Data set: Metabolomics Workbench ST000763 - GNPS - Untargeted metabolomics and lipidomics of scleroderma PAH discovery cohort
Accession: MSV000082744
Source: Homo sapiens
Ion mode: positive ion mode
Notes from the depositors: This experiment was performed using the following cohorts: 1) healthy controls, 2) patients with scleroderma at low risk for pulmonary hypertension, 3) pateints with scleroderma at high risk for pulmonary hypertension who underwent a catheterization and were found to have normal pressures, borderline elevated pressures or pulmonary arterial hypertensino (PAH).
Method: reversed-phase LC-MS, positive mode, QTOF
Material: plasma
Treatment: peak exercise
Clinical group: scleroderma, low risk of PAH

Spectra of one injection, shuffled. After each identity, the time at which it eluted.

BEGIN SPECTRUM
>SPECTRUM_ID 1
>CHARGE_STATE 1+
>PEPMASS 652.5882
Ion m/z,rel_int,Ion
617.548,100,
652.592,87,C40H78NO5+ precursor
634.618,47,
339.289,43,C21H39O3+
353.306,40,C22H41O3+
355.318,9,
635.552,8,
616.599,7,
635.580,5,
337.271,5,
264.268,5,C18H34N+
381.339,3,
278.285,3,
265.268,3,
265.282,2,
311.257,2,
263.233,2,
604.601,2,
327.298,2,
635.404,2,
261.109,2,
278.270,2,
266.279,2,
565.401,2,
279.264,1,
635.371,1,
604.643,1,
574.538,1,
121.105,1,
309.276,1,
END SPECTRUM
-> Head-group and chain ions give diacylglycerol: DG 18:1_19:1, C40H74O5, [M+NH4]+. Double-bond positions are not determined. RT 498 s.

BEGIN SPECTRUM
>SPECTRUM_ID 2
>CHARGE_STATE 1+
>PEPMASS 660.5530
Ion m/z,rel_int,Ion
660.553,100,C39H75NNaO5+ precursor
643.525,69,C39H72NaO5+
625.517,42,
337.274,32,
363.290,16,
339.289,16,
311.256,13,C17H36NaO3+
361.273,10,
389.310,7,
365.315,5,
287.234,3,C18H32NaO+
289.255,3,C20H33O+
615.465,2,
315.268,2,
335.260,2,
263.239,2,
271.238,2,
175.145,2,
135.121,2,
551.469,2,
475.307,1,
245.234,1,
517.406,1,
161.136,1,
325.250,1,
261.218,1,
121.105,1,
269.219,1,
624.572,1,
313.273,1,
107.093,1,
363.185,1,
297.255,1,
189.162,1,
137.136,1,
275.231,1,
END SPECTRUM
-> C39H75NNaO5+ fits the precursor and fragments; [M+Na]+ of C39H75NO5. Structure not assigned. RT 447 s.

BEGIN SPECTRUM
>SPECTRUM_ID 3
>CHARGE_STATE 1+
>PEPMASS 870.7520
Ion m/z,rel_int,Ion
853.722,100,
573.484,100,
870.750,94,C55H100NO6+ precursor
599.499,86,
575.499,62,
597.485,49,
571.469,47,
601.514,21,
835.714,17,
261.221,11,C18H29O+
263.237,8,C18H31O+
337.273,6,C21H37O3+
867.974,5,
547.471,5,C35H63O4+
311.258,5,C19H35O3+
317.247,4,
625.517,4,
237.221,3,
245.225,3,
339.289,3,
243.210,3,
525.467,3,
319.263,2,
313.274,2,
135.117,2,
121.102,2,
523.448,2,
149.132,2,
617.512,2,
577.516,2,
265.252,2,
123.117,1,
163.148,1,
335.257,1,
615.495,1,
741.609,1,
END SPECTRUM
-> Formula only (level 4): ion C55H100NO6+; adduct uncertain. RT 598 s.

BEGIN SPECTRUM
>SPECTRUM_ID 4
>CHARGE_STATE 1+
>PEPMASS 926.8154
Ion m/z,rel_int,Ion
926.809,100,C59H108NO6+ precursor
605.548,37,
627.531,24,
603.533,17,
909.782,17,
625.516,16,
653.547,12,
577.517,10,
339.289,4,C21H39O3+
287.237,4,C20H31O+
341.304,3,C21H41O3+
269.226,3,C20H29+
579.530,2,
203.180,2,C15H23+
629.549,2,C41H73O4+
891.775,2,
315.269,1,
313.271,1,
289.252,1,
908.872,1,
265.252,1,
551.498,1,
923.849,1,
271.242,1,
601.517,1,
599.499,1,
END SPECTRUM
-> Precursor ion composition C59H108NO6+; no structure assigned. RT 631 s.

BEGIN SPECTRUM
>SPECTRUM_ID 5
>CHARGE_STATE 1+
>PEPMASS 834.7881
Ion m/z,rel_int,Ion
834.784,100,C53H104NO5+ precursor
561.523,97,C37H69O3+
537.523,77,C35H69O3+
575.502,21,
563.540,15,C37H71O3+
817.764,12,
535.506,11,
774.576,11,
589.558,9,
577.519,4,
549.490,3,
547.469,2,
184.074,2,
345.209,2,
346.219,1,
591.568,1,
END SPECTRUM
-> Level 3: C53H100O5 | [M+NH4]+ | TG O-50:2 or isomer. Belongs to ether triacylglycerol. RT 643 s.

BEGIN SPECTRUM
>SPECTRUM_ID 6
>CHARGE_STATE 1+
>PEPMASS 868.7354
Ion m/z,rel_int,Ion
868.732,100,C55H98NO6+ precursor
851.707,69,
571.469,68,
597.485,67,
573.485,65,
599.501,22,
833.698,11,
261.222,8,C18H29O+
569.456,6,C37H61O4+
337.274,4,C21H37O3+
311.259,3,C19H35O3+
575.502,3,C37H67O4+
263.236,3,C18H31O+
317.248,3,C21H33O2+
523.451,3,
865.959,2,
243.211,2,
601.516,2,
237.221,2,
595.469,2,
335.258,1,
547.471,1,
135.117,1,
615.497,1,
545.455,1,
121.102,1,
497.435,1,
625.517,1,
245.227,1,
259.206,1,
149.133,1,
161.133,1,
319.264,1,
739.593,1,
163.149,1,
767.616,1,
END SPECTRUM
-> Formula only (level 4): ion C55H98NO6+; adduct uncertain. RT 585 s.

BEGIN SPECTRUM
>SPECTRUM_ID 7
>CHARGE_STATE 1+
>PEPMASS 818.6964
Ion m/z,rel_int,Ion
818.702,100,C47H97NO7P+ precursor
184.074,16,C5H15NO4P+
760.582,14,
185.077,5,
813.681,4,
801.681,4,
186.077,3,
656.650,2,
764.584,1,
759.528,1,
638.636,1,
633.584,1,
655.638,1,
187.082,1,
END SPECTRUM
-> Lipid: PC O-39:0 (C47H96NO7P, [M+H]+). Sum composition; the individual chains are not resolved. RT 470 s.

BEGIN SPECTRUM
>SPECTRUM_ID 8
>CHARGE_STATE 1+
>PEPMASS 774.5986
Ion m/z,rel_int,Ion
633.578,100,
184.073,17,C5H15NO4P+
772.124,3,
367.327,2,
185.074,2,
631.624,1,
END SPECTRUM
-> The ion is C43H85NO8P+. Class: Glycerophospholipids. (p = 0.97). RT 470 s.
